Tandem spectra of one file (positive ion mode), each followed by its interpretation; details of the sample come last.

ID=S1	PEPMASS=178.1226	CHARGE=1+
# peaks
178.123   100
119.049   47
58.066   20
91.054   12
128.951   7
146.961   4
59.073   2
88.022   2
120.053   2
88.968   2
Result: Composition C11H16NO+; not identified further. Class: Benzene and substituted derivatives. It comes off at 14.2 min.
Chance of each structure for C11H16NO [M]+: (3-formylphenyl)methyl-trimethylazanium, C[N+](C)(C)Cc1cccc(C=O)c1: 0.34 | (2-formylphenyl)methyl-trimethylazanium, C[N+](C)(C)Cc1ccccc1C=O: 0.27 | trimethyl(phenacyl)azanium, C[N+](C)(C)CC(=O)c1ccccc1: 0.16 | (4-formylphenyl)methyl-trimethylazanium, C[N+](C)(C)Cc1ccc(C=O)cc1: 0.04 | not listed: 0.19
Fragment ions: m/z 58.066 C3H8N+ (loss of C8H8O) | m/z 91.054 C7H7+ (loss of C4H9NO) | m/z 119.049 C8H7O+ (loss of C3H9N) | m/z 178.123 precursor

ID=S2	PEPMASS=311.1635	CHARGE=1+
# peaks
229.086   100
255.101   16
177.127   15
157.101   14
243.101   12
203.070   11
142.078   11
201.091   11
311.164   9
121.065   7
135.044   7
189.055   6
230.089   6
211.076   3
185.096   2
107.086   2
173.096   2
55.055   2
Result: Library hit: 4-ethenyl-4,10-dimethyl-2-(2-methylprop-1-enyl)-2,3-dihydropyrano[3,2-c]chromen-5-one; C20H22O3; [M+H]+; C=CC1(C)CC(C=C(C)C)Oc2c1c(=O)oc1cccc(C)c21. (Phenylpropanoids and polyketides / Coumarins and derivatives). It comes off at 14.3 min.
Fragment ions: m/z 55.055 C4H7+ from *C=C(C)C | m/z 107.086 C8H11+ | m/z 121.065 C8H9O+ (loss of C12H14O2) | m/z 135.044 C8H7O2+ (loss of C12H16O) | m/z 142.078 C11H10+• | m/z 157.101 C12H13+ (loss of C8H10O3) | m/z 173.096 C12H13O+ (loss of C8H10O2) | m/z 177.127 C12H17O+ (loss of C8H6O2) | m/z 185.096 C13H13O+ (loss of C7H10O2) | m/z 189.055 C11H9O3+ (loss of C9H14) | m/z 201.091 C13H13O2+ (loss of C7H10O) | m/z 203.070 C12H11O3+ (loss of C8H12) | m/z 211.076 C14H11O2+ (loss of C6H12O) | m/z 229.086 C14H13O3+ (loss of C6H10) | m/z 243.101 C15H15O3+ (loss of C5H8) | m/z 255.101 C16H15O3+ from *C1CC(C)(C=C)c2c(c3c(C)cccc3oc2=O)O1 | m/z 311.164 precursor

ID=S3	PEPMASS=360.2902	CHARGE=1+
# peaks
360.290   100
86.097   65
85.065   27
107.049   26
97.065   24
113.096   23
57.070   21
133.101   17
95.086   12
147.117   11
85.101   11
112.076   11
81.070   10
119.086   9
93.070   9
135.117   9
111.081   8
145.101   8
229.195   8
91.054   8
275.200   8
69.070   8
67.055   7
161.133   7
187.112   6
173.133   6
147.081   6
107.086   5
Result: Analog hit: FA 20:3;O2 amide of piperidine | [M+H-H2O]+ | delta -28.0313 | -C2H4. That gives C23H38NO2+. The link is tentative. It comes off at 14.4 min.
Fragment ions: m/z 57.070 C4H9+ | m/z 67.055 C5H7+ | m/z 69.070 C5H9+ | m/z 81.070 C6H9+ | m/z 85.065 C5H9O+ | m/z 86.097 C5H12N+ | m/z 91.054 C7H7+ | m/z 93.070 C7H9+ | m/z 95.086 C7H11+ | m/z 97.065 C6H9O+ | m/z 107.049 C7H7O+ | m/z 107.086 C8H11+ | m/z 111.081 C7H11O+ | m/z 112.076 C6H10NO+ | m/z 113.096 C7H13O+ | m/z 119.086 C9H11+ | m/z 133.101 C10H13+ | m/z 135.117 C10H15+ | m/z 145.101 C11H13+ | m/z 147.081 C10H11O+ | m/z 147.117 C11H15+ | m/z 161.133 C12H17+ (loss of C11H21NO2) | m/z 173.133 C13H17+ (loss of C10H21NO2) | m/z 229.195 C17H25+ (loss of C6H13NO2) | m/z 275.200 C18H27O2+ (loss of C5H11N) | m/z 360.290 precursor

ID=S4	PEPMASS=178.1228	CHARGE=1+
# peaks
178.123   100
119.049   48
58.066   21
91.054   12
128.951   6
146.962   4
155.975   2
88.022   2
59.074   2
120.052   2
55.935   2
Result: Composition C11H16NO+; not identified further. It comes off at 14.4 min.
Chance of each structure for C11H16NO [M]+: (3-formylphenyl)methyl-trimethylazanium, C[N+](C)(C)Cc1cccc(C=O)c1: 0.34 | (2-formylphenyl)methyl-trimethylazanium, C[N+](C)(C)Cc1ccccc1C=O: 0.27 | trimethyl(phenacyl)azanium, C[N+](C)(C)CC(=O)c1ccccc1: 0.16 | (4-formylphenyl)methyl-trimethylazanium, C[N+](C)(C)Cc1ccc(C=O)cc1: 0.04 | not listed: 0.19
Fragment ions: m/z 58.066 C3H8N+ (loss of C8H8O) | m/z 91.054 C7H7+ (loss of C4H9NO) | m/z 119.049 C8H7O+ (loss of C3H9N) | m/z 178.123 precursor

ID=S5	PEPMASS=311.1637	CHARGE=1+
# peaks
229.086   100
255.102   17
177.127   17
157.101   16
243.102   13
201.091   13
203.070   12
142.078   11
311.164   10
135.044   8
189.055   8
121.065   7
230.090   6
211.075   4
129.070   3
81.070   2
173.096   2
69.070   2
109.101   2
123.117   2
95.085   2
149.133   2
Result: 4-ethenyl-4,10-dimethyl-2-(2-methylprop-1-enyl)-2,3-dihydropyrano[3,2-c]chromen-5-one, C20H22O3, [M+H]+, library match (level 2). SMILES C=CC1(C)CC(C=C(C)C)Oc2c1c(=O)oc1cccc(C)c21. It comes off at 14.5 min.
Fragment ions: m/z 69.070 C5H9+ | m/z 81.070 C6H9+ | m/z 109.101 C8H13+ | m/z 121.065 C8H9O+ (loss of C12H14O2) | m/z 123.117 C9H15+ (loss of C11H8O3) | m/z 129.070 C10H9+ (loss of C10H14O3) | m/z 135.044 C8H7O2+ (loss of C12H16O) | m/z 142.078 C11H10+• | m/z 149.133 C11H17+ (loss of C9H6O3) | m/z 157.101 C12H13+ (loss of C8H10O3) | m/z 173.096 C12H13O+ (loss of C8H10O2) | m/z 177.127 C12H17O+ (loss of C8H6O2) | m/z 189.055 C11H9O3+ (loss of C9H14) | m/z 201.091 C13H13O2+ (loss of C7H10O) | m/z 203.070 C12H11O3+ (loss of C8H12) | m/z 211.075 C14H11O2+ (loss of C6H12O) | m/z 229.086 C14H13O3+ (loss of C6H10) | m/z 243.102 C15H15O3+ (loss of C5H8) | m/z 255.102 C16H15O3+ from *C1CC(C)(C=C)c2c(c3c(C)cccc3oc2=O)O1 | m/z 311.164 precursor

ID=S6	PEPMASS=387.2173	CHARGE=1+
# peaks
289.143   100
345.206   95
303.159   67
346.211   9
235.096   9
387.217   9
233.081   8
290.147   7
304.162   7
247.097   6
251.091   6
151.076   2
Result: Composition C23H31O5+; not identified further. It comes off at 14.5 min.
Chance of each structure for C23H32O6 [M+H-H2O]+: CCCC(CC(=O)O)c1c(OC)c(CC=C(C)C)c(O)c2c1OC(C)C(C)C2=O: 0.30 | not listed: 0.70
Fragment ions: m/z 233.081 C13H13O4+ (loss of C10H18O) | m/z 235.096 C13H15O4+ (loss of C10H16O) | m/z 247.097 C14H15O4+ (loss of C9H16O) | m/z 251.091 C13H15O5+ (loss of C10H16) | m/z 289.143 C17H21O4+ (loss of C6H10O) | m/z 303.159 C18H23O4+ (loss of C5H8O) | m/z 345.206 C21H29O4+ (loss of C2H2O) | m/z 387.217 precursor

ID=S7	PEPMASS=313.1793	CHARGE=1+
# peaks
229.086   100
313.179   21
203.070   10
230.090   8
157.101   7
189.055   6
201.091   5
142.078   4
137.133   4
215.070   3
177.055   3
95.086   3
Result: C20H25O3+; most likely C20H24O3 as [M+H]+. No structure assigned. It comes off at 14.5 min.
Chance of each structure for C20H24O3 [M+H]+: CC(C)=CCCC1(C)c2c(c3c(C)cccc3oc2=O)OC1C: 0.27 | C=CC1(C)CC(CC(C)C)Oc2c1c(=O)oc1cccc(C)c21 (in silico): 0.03 | not listed: 0.70
Fragment ions: m/z 157.101 C12H13+ (loss of C8H12O3) | m/z 189.055 C11H9O3+ (loss of C9H16) | m/z 201.091 C13H13O2+ (loss of C7H12O) | m/z 203.070 C12H11O3+ (loss of C8H14) | m/z 229.086 C14H13O3+ (loss of C6H12) | m/z 313.179 precursor

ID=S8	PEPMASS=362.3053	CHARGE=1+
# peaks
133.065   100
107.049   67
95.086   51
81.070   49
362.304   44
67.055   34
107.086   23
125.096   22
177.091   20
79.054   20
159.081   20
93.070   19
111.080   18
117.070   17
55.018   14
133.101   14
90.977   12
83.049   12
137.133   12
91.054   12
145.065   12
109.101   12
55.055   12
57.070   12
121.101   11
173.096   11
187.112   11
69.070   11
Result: Level 4: C23H40NO2+. It comes off at 14.5 min.
Fragment ions: m/z 55.018 C3H3O+ | m/z 55.055 C4H7+ | m/z 57.070 C4H9+ | m/z 67.055 C5H7+ | m/z 69.070 C5H9+ | m/z 79.054 C6H7+ | m/z 81.070 C6H9+ | m/z 83.049 C5H7O+ | m/z 91.054 C7H7+ | m/z 93.070 C7H9+ | m/z 95.086 C7H11+ | m/z 107.049 C7H7O+ | m/z 107.086 C8H11+ | m/z 109.101 C8H13+ | m/z 111.080 C7H11O+ | m/z 117.070 C9H9+ | m/z 121.101 C9H13+ | m/z 125.096 C8H13O+ | m/z 133.065 C9H9O+ | m/z 133.101 C10H13+ | m/z 137.133 C10H17+ | m/z 145.065 C10H9O+ | m/z 159.081 C11H11O+ | m/z 173.096 C12H13O+ (loss of C11H27NO) | m/z 177.091 C11H13O2+ (loss of C12H27N) | m/z 187.112 C13H15O+ (loss of C10H25NO) | m/z 362.304 precursor

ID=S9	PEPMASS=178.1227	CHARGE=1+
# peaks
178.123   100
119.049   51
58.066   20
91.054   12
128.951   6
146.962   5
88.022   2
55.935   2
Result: Composition C11H16NO+; not identified further. It comes off at 14.6 min.
Chance of each structure for C11H16NO [M]+: (3-formylphenyl)methyl-trimethylazanium, C[N+](C)(C)Cc1cccc(C=O)c1: 0.34 | (2-formylphenyl)methyl-trimethylazanium, C[N+](C)(C)Cc1ccccc1C=O: 0.27 | trimethyl(phenacyl)azanium, C[N+](C)(C)CC(=O)c1ccccc1: 0.16 | (4-formylphenyl)methyl-trimethylazanium, C[N+](C)(C)Cc1ccc(C=O)cc1: 0.04 | not listed: 0.19
Fragment ions: m/z 58.066 C3H8N+ (loss of C8H8O) | m/z 91.054 C7H7+ (loss of C4H9NO) | m/z 119.049 C8H7O+ (loss of C3H9N) | m/z 178.123 precursor

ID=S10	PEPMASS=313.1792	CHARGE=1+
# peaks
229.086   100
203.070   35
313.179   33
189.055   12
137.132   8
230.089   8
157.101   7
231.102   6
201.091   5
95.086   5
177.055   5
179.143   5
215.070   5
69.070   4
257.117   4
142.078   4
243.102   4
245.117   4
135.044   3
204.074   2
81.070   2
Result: C20H25O3+; most likely C20H24O3 as [M+H]+. No structure assigned. It comes off at 14.7 min.
Chance of each structure for C20H24O3 [M+H]+: CC(C)=CCCC1(C)c2c(c3c(C)cccc3oc2=O)OC1C: 0.27 | C=CC1(C)CC(CC(C)C)Oc2c1c(=O)oc1cccc(C)c21 (in silico): 0.03 | not listed: 0.70
Fragment ions: m/z 69.070 C5H9+ | m/z 95.086 C7H11+ | m/z 137.132 C10H17+ (loss of C10H8O3) | m/z 157.101 C12H13+ (loss of C8H12O3) | m/z 177.055 C10H9O3+ (loss of C10H16) | m/z 179.143 C12H19O+ (loss of C8H6O2) | m/z 189.055 C11H9O3+ (loss of C9H16) | m/z 201.091 C13H13O2+ (loss of C7H12O) | m/z 203.070 C12H11O3+ (loss of C8H14) | m/z 215.070 C13H11O3+ (loss of C7H14) | m/z 229.086 C14H13O3+ (loss of C6H12) | m/z 231.102 C14H15O3+ (loss of C6H10) | m/z 257.117 C16H17O3+ (loss of C4H8) | m/z 313.179 precursor

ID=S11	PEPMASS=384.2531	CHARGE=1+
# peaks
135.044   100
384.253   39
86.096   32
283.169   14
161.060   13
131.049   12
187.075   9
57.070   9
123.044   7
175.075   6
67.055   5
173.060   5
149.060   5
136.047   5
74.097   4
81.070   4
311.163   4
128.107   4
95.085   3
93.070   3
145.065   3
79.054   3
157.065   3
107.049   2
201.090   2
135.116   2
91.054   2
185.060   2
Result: Neutral formula C24H33NO3 ([M+H]+); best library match guineensine, SMILES C(C=CCCCCCCC=Cc1ccc2c(c1)OCO2)=CC(=O)NCC(C)C. Branching and double-bond position are not determined by this spectrum. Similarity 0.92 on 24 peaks. It comes off at 14.8 min.
Fragment ions: m/z 57.070 C4H9+ | m/z 67.055 C5H7+ | m/z 74.097 C4H12N+ | m/z 81.070 C6H9+ | m/z 86.096 C5H12N+ | m/z 91.054 C7H7+ | m/z 95.085 C7H11+ | m/z 107.049 C7H7O+ | m/z 123.044 C7H7O2+ | m/z 128.107 C7H14NO+ | m/z 131.049 C9H7O+ | m/z 135.044 C8H7O2+ | m/z 149.060 C9H9O2+ | m/z 161.060 C10H9O2+ | m/z 173.060 C11H9O2+ | m/z 175.075 C11H11O2+ | m/z 185.060 C12H9O2+ (loss of C12H25NO) | m/z 187.075 C12H11O2+ (loss of C12H23NO) | m/z 201.090 C13H13O2+ (loss of C11H21NO) | m/z 283.169 C19H23O2+ (loss of C5H11NO) | m/z 311.163 C20H23O3+ (loss of C4H11N) | m/z 384.253 precursor

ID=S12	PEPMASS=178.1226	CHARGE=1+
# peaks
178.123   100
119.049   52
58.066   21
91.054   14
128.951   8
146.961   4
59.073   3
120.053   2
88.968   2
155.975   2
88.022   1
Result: Composition C11H16NO+; not identified further. It comes off at 14.8 min.
Chance of each structure for C11H16NO [M]+: (3-formylphenyl)methyl-trimethylazanium, C[N+](C)(C)Cc1cccc(C=O)c1: 0.34 | (2-formylphenyl)methyl-trimethylazanium, C[N+](C)(C)Cc1ccccc1C=O: 0.27 | trimethyl(phenacyl)azanium, C[N+](C)(C)CC(=O)c1ccccc1: 0.16 | (4-formylphenyl)methyl-trimethylazanium, C[N+](C)(C)Cc1ccc(C=O)cc1: 0.04 | not listed: 0.19
Fragment ions: m/z 58.066 C3H8N+ (loss of C8H8O) | m/z 91.054 C7H7+ (loss of C4H9NO) | m/z 119.049 C8H7O+ (loss of C3H9N) | m/z 178.123 precursor

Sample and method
Acquired on: Q-Exactive plus
Material: NIH standard mixture
Method: MS1 resolution 17K, TOP8
Dose: concentration level 1
Run type: standard
Title: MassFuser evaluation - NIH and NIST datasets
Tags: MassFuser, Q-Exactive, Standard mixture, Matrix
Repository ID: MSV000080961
